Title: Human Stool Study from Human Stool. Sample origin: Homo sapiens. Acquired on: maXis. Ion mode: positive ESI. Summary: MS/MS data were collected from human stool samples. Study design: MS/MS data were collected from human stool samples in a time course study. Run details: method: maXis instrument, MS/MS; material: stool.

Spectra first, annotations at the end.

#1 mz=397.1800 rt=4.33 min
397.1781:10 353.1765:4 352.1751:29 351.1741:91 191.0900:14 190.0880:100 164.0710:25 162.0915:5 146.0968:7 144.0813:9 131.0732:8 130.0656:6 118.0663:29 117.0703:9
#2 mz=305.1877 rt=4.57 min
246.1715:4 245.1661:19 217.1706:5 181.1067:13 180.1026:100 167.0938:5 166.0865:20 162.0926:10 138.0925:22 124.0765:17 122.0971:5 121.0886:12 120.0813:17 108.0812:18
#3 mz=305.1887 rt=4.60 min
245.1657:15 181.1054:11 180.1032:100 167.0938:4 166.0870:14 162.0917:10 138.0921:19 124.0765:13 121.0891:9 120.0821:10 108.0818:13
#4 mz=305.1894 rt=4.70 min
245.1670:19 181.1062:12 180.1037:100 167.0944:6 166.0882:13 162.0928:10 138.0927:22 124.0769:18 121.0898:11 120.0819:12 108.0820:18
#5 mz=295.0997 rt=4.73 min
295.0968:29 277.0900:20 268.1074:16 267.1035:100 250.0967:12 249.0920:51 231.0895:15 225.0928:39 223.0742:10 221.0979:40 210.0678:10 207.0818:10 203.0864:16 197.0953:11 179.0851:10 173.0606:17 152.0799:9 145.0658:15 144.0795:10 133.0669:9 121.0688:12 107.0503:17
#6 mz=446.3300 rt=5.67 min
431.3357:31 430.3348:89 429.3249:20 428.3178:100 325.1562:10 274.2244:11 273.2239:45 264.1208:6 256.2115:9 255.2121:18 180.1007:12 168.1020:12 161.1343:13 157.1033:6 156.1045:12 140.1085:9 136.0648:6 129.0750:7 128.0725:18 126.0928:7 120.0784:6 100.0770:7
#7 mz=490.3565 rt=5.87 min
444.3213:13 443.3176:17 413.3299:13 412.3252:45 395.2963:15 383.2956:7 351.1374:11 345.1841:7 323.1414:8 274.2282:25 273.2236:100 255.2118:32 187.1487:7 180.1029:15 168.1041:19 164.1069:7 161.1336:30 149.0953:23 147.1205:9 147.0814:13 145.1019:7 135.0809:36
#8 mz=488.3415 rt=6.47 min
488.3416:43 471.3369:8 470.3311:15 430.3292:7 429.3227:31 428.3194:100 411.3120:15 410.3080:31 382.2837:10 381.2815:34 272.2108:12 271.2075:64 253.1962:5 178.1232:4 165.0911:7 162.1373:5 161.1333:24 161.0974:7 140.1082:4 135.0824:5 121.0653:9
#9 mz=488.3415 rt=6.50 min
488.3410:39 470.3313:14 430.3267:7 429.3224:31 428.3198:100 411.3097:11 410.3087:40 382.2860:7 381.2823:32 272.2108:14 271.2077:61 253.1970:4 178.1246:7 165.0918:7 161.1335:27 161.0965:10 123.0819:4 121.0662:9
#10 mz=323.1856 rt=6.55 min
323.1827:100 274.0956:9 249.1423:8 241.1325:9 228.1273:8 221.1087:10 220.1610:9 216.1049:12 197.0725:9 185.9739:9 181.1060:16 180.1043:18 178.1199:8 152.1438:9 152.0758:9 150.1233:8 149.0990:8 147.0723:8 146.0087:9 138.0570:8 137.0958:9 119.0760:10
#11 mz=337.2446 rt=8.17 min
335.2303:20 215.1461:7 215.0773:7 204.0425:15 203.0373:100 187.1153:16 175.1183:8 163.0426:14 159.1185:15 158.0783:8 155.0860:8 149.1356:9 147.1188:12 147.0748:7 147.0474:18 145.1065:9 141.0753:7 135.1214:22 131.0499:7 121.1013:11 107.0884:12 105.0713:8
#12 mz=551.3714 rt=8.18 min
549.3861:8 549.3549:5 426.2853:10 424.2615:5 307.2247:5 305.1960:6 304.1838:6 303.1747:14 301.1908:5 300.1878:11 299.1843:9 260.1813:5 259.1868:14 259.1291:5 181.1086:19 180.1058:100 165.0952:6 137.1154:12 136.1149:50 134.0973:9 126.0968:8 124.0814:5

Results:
1 (397.1800): [M+H]+ of C22H24N2O5: Benazeprilat, O=C(O)CN1C(=O)C(NC(CCc2ccccc2)C(=O)O)CCc2ccccc21, or an isomer much like it. Likely class: Carboxylic acids and derivatives.
Peak assignments: m/z 117.0703 C9H9+; m/z 118.0663 C8H8N+; m/z 130.0656 C9H8N+; m/z 144.0813 C10H10N+; m/z 146.0968 C10H12N+; m/z 162.0915 C10H12NO+; m/z 164.0710 C9H10NO2+; m/z 190.0880 C11H12NO2+; m/z 351.1741 C21H23N2O3+ (loss of CH2O2); m/z 397.1781 precursor
Possible structures for C22H24N2O5 [M+H]+ (probability): Benazeprilat, O=C(O)CN1C(=O)C(NC(CCc2ccccc2)C(=O)O)CCc2ccccc21: 0.99; other: 0.01
2 (305.1877): The ion is C17H25N2O3+.
Peak assignments: m/z 108.0812 C7H10N+; m/z 120.0813 C8H10N+; m/z 122.0971 C8H12N+; m/z 124.0765 C7H10NO+; m/z 138.0925 C8H12NO+; m/z 162.0926 C10H12NO+; m/z 166.0865 C9H12NO2+; m/z 217.1706 C14H21N2+ (loss of C3H4O3); m/z 245.1661 C15H21N2O+ (loss of C2H4O2)
3 (305.1887): The ion is C17H25N2O3+.
Peak assignments: m/z 108.0818 C7H10N+; m/z 120.0821 C8H10N+; m/z 124.0765 C7H10NO+; m/z 138.0921 C8H12NO+; m/z 162.0917 C10H12NO+; m/z 166.0870 C9H12NO2+; m/z 245.1657 C15H21N2O+ (loss of C2H4O2)
4 (305.1894): The ion is C17H25N2O3+.
Peak assignments: m/z 108.0820 C7H10N+; m/z 120.0819 C8H10N+; m/z 124.0769 C7H10NO+; m/z 138.0927 C8H12NO+; m/z 162.0928 C10H12NO+; m/z 166.0882 C9H12NO2+; m/z 245.1670 C15H21N2O+ (loss of C2H4O2)
5 (295.0997): The ion is C18H15O4+.
Peak assignments: m/z 107.0503 C7H7O+; m/z 145.0658 C10H9O+; m/z 173.0606 C11H9O2+; m/z 179.0851 C14H11+; m/z 197.0953 C14H13O+ (loss of C4H2O3); m/z 203.0864 C16H11+ (loss of C2H4O4); m/z 207.0818 C15H11O+ (loss of C3H4O3); m/z 221.0979 C16H13O+ (loss of C2H2O3); m/z 223.0742 C15H11O2+ (loss of C3H4O2); m/z 225.0928 C15H13O2+ (loss of C3H2O2); m/z 249.0920 C17H13O2+ (loss of CH2O2); m/z 267.1035 C17H15O3+ (loss of CO); m/z 295.0968 precursor
6 (446.3300): The ion is C27H44NO4+. Likely class: Steroids and steroid derivatives.
Peak assignments: m/z 100.0770 C5H10NO+; m/z 126.0928 C7H12NO+; m/z 128.0725 C6H10NO2+; m/z 140.1085 C8H14NO+; m/z 161.1343 C12H17+; m/z 168.1020 C9H14NO2+; m/z 255.2121 C19H27+; m/z 264.1208 C14H18NO4+; m/z 273.2239 C19H29O+; m/z 428.3178 C27H42NO3+ (loss of H2O)
7 (490.3565): Ion C29H48NO5+, likely [M+H]+ of C29H47NO5; structure open.
Peak assignments: m/z 135.0809 C9H11O+; m/z 145.1019 C11H13+; m/z 147.0814 C10H11O+; m/z 149.0953 C10H13O+; m/z 161.1336 C12H17+; m/z 164.1069 C10H14NO+; m/z 187.1487 C14H19+; m/z 255.2118 C19H27+; m/z 273.2236 C19H29O+; m/z 383.2956 C26H39O2+; m/z 395.2963 C27H39O2+ (loss of C2H9NO3); m/z 412.3252 C27H42NO2+ (loss of C2H6O3); m/z 443.3176 C28H43O4+ (loss of CH5NO)
Possible structures for C29H47NO5 [M+H]+ (probability): CC(=O)OC1CC(CO)CNC12OC1CC3C4CCC5CC(O)CCC5(C)C4CCC3(C)C1C2C (in silico): 0.10; other: 0.90
8 (488.3415): Ion C29H46NO5+, likely [M+H]+ of C29H45NO5; structure open. Likely class: Steroids and steroid derivatives.
Peak assignments: m/z 121.0653 C8H9O+; m/z 135.0824 C9H11O+; m/z 140.1082 C8H14NO+; m/z 161.0974 C11H13O+; m/z 161.1333 C12H17+; m/z 165.0911 C10H13O2+; m/z 178.1232 C11H16NO+; m/z 253.1962 C19H25+; m/z 271.2075 C19H27O+; m/z 381.2815 C26H37O2+; m/z 410.3080 C27H40NO2+ (loss of C2H6O3); m/z 428.3194 C27H42NO3+ (loss of C2H4O2); m/z 430.3292 C27H44NO3+ (loss of C2H2O2); m/z 470.3311 C29H44NO4+ (loss of H2O); m/z 488.3416 precursor
9 (488.3415): Ion C29H46NO5+, likely [M+H]+ of C29H45NO5; structure open. Likely class: Steroids and steroid derivatives.
Peak assignments: m/z 121.0662 C8H9O+; m/z 123.0819 C8H11O+; m/z 161.0965 C11H13O+; m/z 161.1335 C12H17+; m/z 165.0918 C10H13O2+; m/z 178.1246 C11H16NO+; m/z 253.1970 C19H25+; m/z 271.2077 C19H27O+; m/z 381.2823 C26H37O2+; m/z 410.3087 C27H40NO2+ (loss of C2H6O3); m/z 428.3198 C27H42NO3+ (loss of C2H4O2); m/z 470.3313 C29H44NO4+ (loss of H2O); m/z 488.3410 precursor
10 (323.1856): Unassigned.
11 (337.2446): Not annotated.
12 (551.3714): Best formula C29H45F3N6O as [M+H]+; not identified further.
Peak assignments: m/z 136.1149 C6H15FNO+; m/z 165.0952 C5H11F2N4+; m/z 299.1843 C17H23N4O+; m/z 305.1960 C14H24F3N4+; m/z 424.2615 C23H33F3N3O+; m/z 426.2853 C22H35F3N5+
